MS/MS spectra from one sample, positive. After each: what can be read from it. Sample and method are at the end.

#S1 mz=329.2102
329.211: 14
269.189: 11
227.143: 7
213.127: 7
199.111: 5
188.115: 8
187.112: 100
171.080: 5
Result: The ion is C21H29O3+. Likely class: Prenol lipids. RT 413 s.
Annotated peaks: 329.211 C21H29O3+ (precursor); 269.189 C19H25O+; 227.143 C16H19O+; 213.127 C15H17O+; 199.111 C14H15O+; 187.112 C13H15O+; 171.080 C12H11O+

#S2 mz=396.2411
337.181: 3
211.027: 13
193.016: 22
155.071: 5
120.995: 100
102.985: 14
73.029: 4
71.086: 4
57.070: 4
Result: Ion C18H38NO6S+, likely [M+NH4]+ of C18H34O6S; structure open. Likely class: Carboxylic acids and derivatives. RT 413 s.
Structure candidates for C18H34O6S [M+NH4]+, most likely first: CCCCCCCCCCCCOC(=O)CCS(=O)(=O)CCC(=O)O (in silico): 0.17; not listed: 0.83
Annotated peaks: 211.027 C6H11O6S+; 193.016 C6H9O5S+; 155.071 C8H11O3+; 120.995 C3H5O3S+; 102.985 C3H3O2S+; 73.029 C3H5O2+; 71.086 C5H11+

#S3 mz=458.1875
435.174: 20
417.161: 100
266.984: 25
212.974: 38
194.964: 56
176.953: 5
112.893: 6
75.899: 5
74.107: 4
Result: No annotation. RT 413 s.

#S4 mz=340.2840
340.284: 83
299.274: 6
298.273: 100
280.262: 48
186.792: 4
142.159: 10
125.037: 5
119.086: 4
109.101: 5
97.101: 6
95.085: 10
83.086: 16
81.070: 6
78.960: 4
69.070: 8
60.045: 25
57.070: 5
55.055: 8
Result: The ion is C20H38NO3+. RT 428 s.
Annotated peaks: 340.284 C20H38NO3+ (precursor); 298.273 C18H36NO2+; 280.262 C18H34NO+; 142.159 C9H20N+; 119.086 C9H11+; 109.101 C8H13+; 97.101 C7H13+; 95.085 C7H11+; 83.086 C6H11+; 81.070 C6H9+; 69.070 C5H9+; 60.045 C2H6NO+; 57.070 C4H9+; 55.055 C4H7+

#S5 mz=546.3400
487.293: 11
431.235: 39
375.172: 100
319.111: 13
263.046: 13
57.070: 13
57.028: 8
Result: Not annotated. RT 451 s.

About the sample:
Organism: Homo sapiens
Instrument: Q Exactive
Preparation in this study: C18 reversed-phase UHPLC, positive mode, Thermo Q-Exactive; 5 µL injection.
Method: C18 reversed-phase, positive mode, Q Exactive
Time: 10:00
Title: SEED - - part 1 Jan 2018
MassIVE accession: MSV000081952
